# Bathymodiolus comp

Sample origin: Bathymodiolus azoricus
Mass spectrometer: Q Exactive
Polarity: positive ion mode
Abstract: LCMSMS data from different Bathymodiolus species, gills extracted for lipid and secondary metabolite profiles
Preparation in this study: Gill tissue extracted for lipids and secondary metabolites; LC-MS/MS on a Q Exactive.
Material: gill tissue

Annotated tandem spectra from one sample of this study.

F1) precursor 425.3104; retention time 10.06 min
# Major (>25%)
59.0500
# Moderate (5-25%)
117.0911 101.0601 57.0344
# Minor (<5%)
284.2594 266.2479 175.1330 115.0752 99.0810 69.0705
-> PPG (7), C21H44O8, [M+H]+, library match (level 2). SMILES CC(O)COC(C)COC(C)COC(C)COC(C)COC(C)COC(C)CO A positional isomer or stereoisomer could give the same spectrum. Belongs to Organooxygen compounds.
Annotated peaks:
- 175.1330 C9H19O3+
- 117.0911 C6H13O2+
- 115.0752 C6H11O2+
- 99.0810 C6H11O+
- 59.0500 C3H7O+
- 57.0344 C3H5O+

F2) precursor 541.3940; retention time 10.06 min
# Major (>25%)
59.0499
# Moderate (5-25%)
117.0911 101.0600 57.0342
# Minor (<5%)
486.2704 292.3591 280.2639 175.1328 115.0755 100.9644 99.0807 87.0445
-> C27H56O10, seen as [M+H]+. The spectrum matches PPG (9), CC(O)COC(C)COC(C)COC(C)COC(C)COC(C)COC(C)COC(C)COC(C)CO (MSI level 2).
Annotated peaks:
- 175.1328 C9H19O3+
- 117.0911 C6H13O2+
- 115.0755 C6H11O2+
- 99.0807 C6H11O+
- 59.0499 C3H7O+
- 57.0342 C3H5O+

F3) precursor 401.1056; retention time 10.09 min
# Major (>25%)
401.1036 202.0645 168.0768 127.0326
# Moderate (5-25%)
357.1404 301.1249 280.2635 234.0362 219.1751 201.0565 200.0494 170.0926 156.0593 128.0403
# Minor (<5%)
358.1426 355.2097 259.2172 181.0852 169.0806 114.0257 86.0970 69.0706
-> Ion C14H21N6O4S2+, likely [M+H]+ of C14H20N6O4S2; structure open. Class: Carboxylic acids and derivatives. Estimated probability 0.93.
Structure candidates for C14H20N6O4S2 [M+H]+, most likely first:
- ovothiol A disulfide, Cn1cnc(SSc2ncn(C)c2CC(N)C(=O)O)c1CC(N)C(=O)O 44%
- Cn1cnc(CC(N)C(=O)O)c1SSc1c(CC(N)C(=O)O)ncn1C 14%
- not listed 42%
Annotated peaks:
- 401.1036 precursor
- 301.1249 C14H17N6S+ (loss of H4O4S)
- 202.0645 C7H12N3O2S+
- 200.0494 C7H10N3O2S+
- 170.0926 C7H12N3O2+
- 168.0768 C7H10N3O2+
- 156.0593 C6H10N3S+
- 127.0326 C5H7N2S+

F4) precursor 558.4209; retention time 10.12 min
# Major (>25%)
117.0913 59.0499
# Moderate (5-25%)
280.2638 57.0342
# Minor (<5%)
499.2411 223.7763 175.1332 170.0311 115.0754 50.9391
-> [M+NH4]+ of C27H56O10: PPG (9), CC(O)COC(C)COC(C)COC(C)COC(C)COC(C)COC(C)COC(C)COC(C)CO, or an isomer much like it. Class: Organooxygen compounds. Estimated probability 0.93.
Structure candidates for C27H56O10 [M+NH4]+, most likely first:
- PPG (9), CC(O)COC(C)COC(C)COC(C)COC(C)COC(C)COC(C)COC(C)COC(C)CO 49%
- not listed 51%
Annotated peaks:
- 280.2638 C18H34NO+
- 117.0913 C6H13O2+
- 59.0499 C3H7O+
- 57.0342 C3H5O+

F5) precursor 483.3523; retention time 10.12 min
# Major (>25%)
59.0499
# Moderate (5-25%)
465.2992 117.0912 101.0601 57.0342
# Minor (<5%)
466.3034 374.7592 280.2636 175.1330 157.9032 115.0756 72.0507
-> Neutral formula C24H50O9 ([M+H]+); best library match PPG (8), SMILES CC(O)COC(C)COC(C)COC(C)COC(C)COC(C)COC(C)COC(C)CO.
Annotated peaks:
- 175.1330 C9H19O3+
- 117.0912 C6H13O2+
- 115.0756 C6H11O2+
- 59.0499 C3H7O+
- 57.0342 C3H5O+

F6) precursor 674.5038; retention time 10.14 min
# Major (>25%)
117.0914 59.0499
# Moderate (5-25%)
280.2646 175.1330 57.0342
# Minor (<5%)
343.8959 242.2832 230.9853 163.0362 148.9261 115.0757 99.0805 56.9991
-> [M+NH4]+ of C33H68O12: PPG (11), CC(O)COC(C)COC(C)COC(C)COC(C)COC(C)COC(C)COC(C)COC(C)COC(C)COC(C)CO. Class: Organooxygen compounds. Estimated probability 0.93.
Structure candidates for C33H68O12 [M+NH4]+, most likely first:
- PPG (11), CC(O)COC(C)COC(C)COC(C)COC(C)COC(C)COC(C)COC(C)COC(C)COC(C)COC(C)CO 93%
- not listed 7%
Annotated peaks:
- 280.2646 C18H34NO+
- 175.1330 C9H19O3+
- 117.0914 C6H13O2+
- 59.0499 C3H7O+
- 57.0342 C3H5O+

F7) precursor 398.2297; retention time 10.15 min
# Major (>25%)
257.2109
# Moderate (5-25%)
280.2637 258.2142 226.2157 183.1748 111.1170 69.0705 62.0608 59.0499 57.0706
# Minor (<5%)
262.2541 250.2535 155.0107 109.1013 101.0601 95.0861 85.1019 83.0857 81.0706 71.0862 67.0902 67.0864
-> Fragments are those of a lysophosphatidylethanolamine. Mass fits LPE 12:0, C17H36NO7P, as [M+H]+. The spectrum gives chain length, not branching or attachment site.
Annotated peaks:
- 257.2109 C15H29O3+
- 183.1748 C12H23O+
- 155.0107 C3H8O5P+
- 111.1170 C8H15+
- 109.1013 C8H13+
- 69.0705 C5H9+
- 62.0608 C2H8NO+
- 59.0499 C3H7O+
- 57.0706 C4H9+

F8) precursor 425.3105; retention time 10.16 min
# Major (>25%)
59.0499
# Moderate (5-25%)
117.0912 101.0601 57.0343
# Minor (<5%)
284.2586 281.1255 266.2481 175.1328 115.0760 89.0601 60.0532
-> Level 2: PPG (7) | C21H44O8 | [M+H]+ | CC(O)COC(C)COC(C)COC(C)COC(C)COC(C)COC(C)CO.
Annotated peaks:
- 175.1328 C9H19O3+
- 117.0912 C6H13O2+
- 115.0760 C6H11O2+
- 59.0499 C3H7O+
- 57.0343 C3H5O+

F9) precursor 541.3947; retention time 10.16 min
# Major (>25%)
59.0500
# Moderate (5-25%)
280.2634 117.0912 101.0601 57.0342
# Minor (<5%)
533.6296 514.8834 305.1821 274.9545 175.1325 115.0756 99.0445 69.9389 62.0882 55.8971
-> [M+H]+, C27H56O10, CC(O)COC(C)COC(C)COC(C)COC(C)COC(C)COC(C)COC(C)COC(C)CO, PPG (9) [level 2]. Class: Organic oxygen compounds / Organooxygen compounds.
Annotated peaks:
- 175.1325 C9H19O3+
- 117.0912 C6H13O2+
- 115.0756 C6H11O2+
- 59.0500 C3H7O+
- 57.0342 C3H5O+

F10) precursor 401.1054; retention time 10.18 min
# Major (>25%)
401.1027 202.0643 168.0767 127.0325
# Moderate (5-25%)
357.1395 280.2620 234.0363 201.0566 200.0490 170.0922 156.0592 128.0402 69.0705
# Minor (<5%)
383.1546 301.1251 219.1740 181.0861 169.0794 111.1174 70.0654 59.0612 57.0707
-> Ion C14H21N6O4S2+, likely [M+H]+ of C14H20N6O4S2; structure open. Class: Carboxylic acids and derivatives. Estimated probability 0.93.
Structure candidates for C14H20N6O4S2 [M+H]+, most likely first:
- ovothiol A disulfide, Cn1cnc(SSc2ncn(C)c2CC(N)C(=O)O)c1CC(N)C(=O)O 44%
- Cn1cnc(CC(N)C(=O)O)c1SSc1c(CC(N)C(=O)O)ncn1C 14%
- not listed 42%
Annotated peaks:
- 401.1027 precursor
- 234.0363 C7H12N3O2S2+
- 202.0643 C7H12N3O2S+
- 200.0490 C7H10N3O2S+
- 170.0922 C7H12N3O2+
- 168.0767 C7H10N3O2+
- 156.0592 C6H10N3S+
- 127.0325 C5H7N2S+
- 69.0705 C5H9+

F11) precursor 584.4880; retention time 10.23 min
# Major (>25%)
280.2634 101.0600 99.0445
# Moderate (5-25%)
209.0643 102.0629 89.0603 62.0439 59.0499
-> The ion is best explained as C34H66NO6+.
Annotated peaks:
- 280.2634 C18H34NO+
- 101.0600 C5H9O2+
- 99.0445 C5H7O2+
- 59.0499 C3H7O+

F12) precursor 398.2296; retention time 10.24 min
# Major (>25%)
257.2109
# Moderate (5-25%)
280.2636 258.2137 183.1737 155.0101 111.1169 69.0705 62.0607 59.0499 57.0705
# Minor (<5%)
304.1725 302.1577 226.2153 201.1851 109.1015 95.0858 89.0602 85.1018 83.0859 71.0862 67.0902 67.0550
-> Lipid: LPE 12:0 (C17H36NO7P, [M+H]+).
Annotated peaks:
- 257.2109 C15H29O3+
- 155.0101 C3H8O5P+
- 111.1169 C8H15+
- 95.0858 C7H11+
- 69.0705 C5H9+
- 62.0607 C2H8NO+
- 59.0499 C3H7O+
- 57.0705 C4H9+

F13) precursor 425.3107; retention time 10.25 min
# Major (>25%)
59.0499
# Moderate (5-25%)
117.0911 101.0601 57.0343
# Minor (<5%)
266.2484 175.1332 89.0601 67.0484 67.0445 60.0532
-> Neutral formula C21H44O8 ([M+H]+); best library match PPG (7), SMILES CC(O)COC(C)COC(C)COC(C)COC(C)COC(C)COC(C)CO.
Annotated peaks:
- 175.1332 C9H19O3+
- 117.0911 C6H13O2+
- 59.0499 C3H7O+
- 57.0343 C3H5O+

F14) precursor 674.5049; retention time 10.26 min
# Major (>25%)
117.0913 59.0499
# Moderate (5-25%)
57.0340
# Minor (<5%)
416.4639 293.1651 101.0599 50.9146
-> [M+NH4]+ of C33H68O12: PPG (11), CC(O)COC(C)COC(C)COC(C)COC(C)COC(C)COC(C)COC(C)COC(C)COC(C)COC(C)CO. Class: Organooxygen compounds. Estimated probability 0.92.
Structure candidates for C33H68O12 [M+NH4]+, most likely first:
- PPG (11), CC(O)COC(C)COC(C)COC(C)COC(C)COC(C)COC(C)COC(C)COC(C)COC(C)COC(C)CO 92%
- not listed 8%
Annotated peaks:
- 117.0913 C6H13O2+
- 59.0499 C3H7O+
- 57.0340 C3H5O+

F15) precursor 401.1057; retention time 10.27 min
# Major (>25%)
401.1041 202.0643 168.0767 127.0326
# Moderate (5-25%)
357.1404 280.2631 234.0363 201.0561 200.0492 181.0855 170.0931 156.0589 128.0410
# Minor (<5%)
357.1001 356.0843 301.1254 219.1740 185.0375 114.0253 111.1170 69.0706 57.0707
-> Ion C14H21N6O4S2+, likely [M+H]+ of C14H20N6O4S2; structure open. Class: Carboxylic acids and derivatives. Estimated probability 0.94.
Structure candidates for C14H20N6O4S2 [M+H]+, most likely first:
- ovothiol A disulfide, Cn1cnc(SSc2ncn(C)c2CC(N)C(=O)O)c1CC(N)C(=O)O 44%
- Cn1cnc(CC(N)C(=O)O)c1SSc1c(CC(N)C(=O)O)ncn1C 14%
- not listed 42%
Annotated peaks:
- 401.1041 precursor
- 202.0643 C7H12N3O2S+
- 200.0492 C7H10N3O2S+
- 170.0931 C7H12N3O2+
- 168.0767 C7H10N3O2+
- 156.0589 C6H10N3S+
- 127.0326 C5H7N2S+

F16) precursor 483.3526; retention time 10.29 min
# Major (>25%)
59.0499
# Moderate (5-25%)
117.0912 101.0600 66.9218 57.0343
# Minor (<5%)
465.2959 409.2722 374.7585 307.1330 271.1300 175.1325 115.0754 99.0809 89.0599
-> [M+H]+ of PPG (8) (C24H50O9); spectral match. CC(O)COC(C)COC(C)COC(C)COC(C)COC(C)COC(C)COC(C)CO. (Organooxygen compounds).
Annotated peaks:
- 175.1325 C9H19O3+
- 117.0912 C6H13O2+
- 115.0754 C6H11O2+
- 99.0809 C6H11O+
- 59.0499 C3H7O+
- 57.0343 C3H5O+

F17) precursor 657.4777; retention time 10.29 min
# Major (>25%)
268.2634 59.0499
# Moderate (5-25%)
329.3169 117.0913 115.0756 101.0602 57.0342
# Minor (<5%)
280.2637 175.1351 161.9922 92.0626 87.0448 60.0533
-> [M+H]+ of C33H68O12: PPG (11), CC(O)COC(C)COC(C)COC(C)COC(C)COC(C)COC(C)COC(C)COC(C)COC(C)COC(C)CO. Class: Organooxygen compounds. Estimated probability 0.92.
Structure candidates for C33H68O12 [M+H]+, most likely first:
- PPG (11), CC(O)COC(C)COC(C)COC(C)COC(C)COC(C)COC(C)COC(C)COC(C)COC(C)COC(C)CO 92%
- not listed 8%
Annotated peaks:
- 117.0913 C6H13O2+
- 115.0756 C6H11O2+
- 101.0602 C5H9O2+
- 59.0499 C3H7O+
- 57.0342 C3H5O+

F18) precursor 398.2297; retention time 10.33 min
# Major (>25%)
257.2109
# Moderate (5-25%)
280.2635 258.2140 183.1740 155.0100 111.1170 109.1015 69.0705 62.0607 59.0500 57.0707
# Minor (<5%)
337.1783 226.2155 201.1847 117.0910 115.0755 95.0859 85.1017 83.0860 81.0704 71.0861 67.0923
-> LPE 12:0, C17H36NO7P, [M+H]+; lysophosphatidylethanolamine by its class-specific fragments.
Annotated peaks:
- 257.2109 C15H29O3+
- 183.1740 C12H23O+
- 155.0100 C3H8O5P+
- 111.1170 C8H15+
- 109.1015 C8H13+
- 95.0859 C7H11+
- 71.0861 C5H11+
- 69.0705 C5H9+
- 62.0607 C2H8NO+
- 59.0500 C3H7O+
- 57.0707 C4H9+

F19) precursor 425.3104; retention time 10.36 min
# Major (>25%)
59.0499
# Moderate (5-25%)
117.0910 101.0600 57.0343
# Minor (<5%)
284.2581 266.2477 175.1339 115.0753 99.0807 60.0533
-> [M+H]+, C21H44O8, CC(O)COC(C)COC(C)COC(C)COC(C)COC(C)COC(C)CO, PPG (7) [level 2]. Compound class: Organooxygen compounds.
Annotated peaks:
- 175.1339 C9H19O3+
- 117.0910 C6H13O2+
- 115.0753 C6H11O2+
- 59.0499 C3H7O+
- 57.0343 C3H5O+

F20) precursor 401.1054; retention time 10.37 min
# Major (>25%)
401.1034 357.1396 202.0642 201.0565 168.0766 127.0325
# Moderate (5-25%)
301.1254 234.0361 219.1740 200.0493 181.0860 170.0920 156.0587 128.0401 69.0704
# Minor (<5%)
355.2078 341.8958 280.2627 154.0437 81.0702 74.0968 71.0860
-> Ion C14H21N6O4S2+, likely [M+H]+ of C14H20N6O4S2; structure open. Class: Carboxylic acids and derivatives. Estimated probability 0.93.
Structure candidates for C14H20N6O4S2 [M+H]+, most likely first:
- ovothiol A disulfide, Cn1cnc(SSc2ncn(C)c2CC(N)C(=O)O)c1CC(N)C(=O)O 44%
- Cn1cnc(CC(N)C(=O)O)c1SSc1c(CC(N)C(=O)O)ncn1C 14%
- not listed 42%
Annotated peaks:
- 401.1034 precursor
- 202.0642 C7H12N3O2S+
- 200.0493 C7H10N3O2S+
- 181.0860 C10H13O3+
- 168.0766 C7H10N3O2+
- 156.0587 C6H10N3S+
- 127.0325 C5H7N2S+
- 69.0704 C5H9+

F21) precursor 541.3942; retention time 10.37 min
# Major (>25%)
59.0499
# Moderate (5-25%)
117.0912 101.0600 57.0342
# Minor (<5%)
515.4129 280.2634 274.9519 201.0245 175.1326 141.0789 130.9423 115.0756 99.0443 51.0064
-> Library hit: PPG (9); C27H56O10; [M+H]+; CC(O)COC(C)COC(C)COC(C)COC(C)COC(C)COC(C)COC(C)COC(C)CO. Compound class: Organooxygen compounds.
Annotated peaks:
- 175.1326 C9H19O3+
- 117.0912 C6H13O2+
- 115.0756 C6H11O2+
- 59.0499 C3H7O+
- 57.0342 C3H5O+

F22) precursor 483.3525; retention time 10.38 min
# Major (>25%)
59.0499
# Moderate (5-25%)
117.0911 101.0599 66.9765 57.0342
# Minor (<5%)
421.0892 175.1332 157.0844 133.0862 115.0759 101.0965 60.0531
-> [M+H]+ of PPG (8) (C24H50O9); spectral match. O(CC(C)OCC(C)OCC(C)OCC(C)OCC(C)OCC(C)OCC(C)O)C(C)CO. Class: Organooxygen compounds.
Annotated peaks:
- 175.1332 C9H19O3+
- 117.0911 C6H13O2+
- 115.0759 C6H11O2+
- 101.0965 C6H13O+
- 59.0499 C3H7O+
- 57.0342 C3H5O+

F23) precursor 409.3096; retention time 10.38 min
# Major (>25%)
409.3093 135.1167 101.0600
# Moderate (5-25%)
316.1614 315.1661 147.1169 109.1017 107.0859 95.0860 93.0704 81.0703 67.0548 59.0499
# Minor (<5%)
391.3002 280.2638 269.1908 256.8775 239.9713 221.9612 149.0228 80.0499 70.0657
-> Tentative composition C28H41O2+. Estimated probability 0.68.
Annotated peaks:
- 409.3093 precursor
- 147.1169 C11H15+
- 135.1167 C10H15+
- 109.1017 C8H13+
- 107.0859 C8H11+
- 101.0600 C5H9O2+
- 95.0860 C7H11+
- 93.0704 C7H9+
- 81.0703 C6H9+
- 67.0548 C5H7+
- 59.0499 C3H7O+

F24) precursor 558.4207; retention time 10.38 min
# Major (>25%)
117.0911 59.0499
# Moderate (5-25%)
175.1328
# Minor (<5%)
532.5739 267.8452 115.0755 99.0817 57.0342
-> [M+NH4]+ of C27H56O10: PPG (9), CC(O)COC(C)COC(C)COC(C)COC(C)COC(C)COC(C)COC(C)COC(C)CO, or an isomer much like it. Class: Organooxygen compounds. Estimated probability 0.93.
Structure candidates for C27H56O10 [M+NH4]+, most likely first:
- PPG (9), CC(O)COC(C)COC(C)COC(C)COC(C)COC(C)COC(C)COC(C)COC(C)CO 49%
- not listed 51%
Annotated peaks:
- 175.1328 C9H19O3+
- 117.0911 C6H13O2+
- 59.0499 C3H7O+

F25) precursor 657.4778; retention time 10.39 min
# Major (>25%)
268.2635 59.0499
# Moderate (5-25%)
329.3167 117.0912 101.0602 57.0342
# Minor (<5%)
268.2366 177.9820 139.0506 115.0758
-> [M+H]+ of C33H68O12: PPG (11), CC(O)COC(C)COC(C)COC(C)COC(C)COC(C)COC(C)COC(C)COC(C)COC(C)COC(C)CO. Class: Organooxygen compounds. Estimated probability 0.92.
Structure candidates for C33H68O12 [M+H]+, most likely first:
- PPG (11), CC(O)COC(C)COC(C)COC(C)COC(C)COC(C)COC(C)COC(C)COC(C)COC(C)COC(C)CO 92%
- not listed 8%
Annotated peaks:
- 117.0912 C6H13O2+
- 101.0602 C5H9O2+
- 59.0499 C3H7O+
- 57.0342 C3H5O+
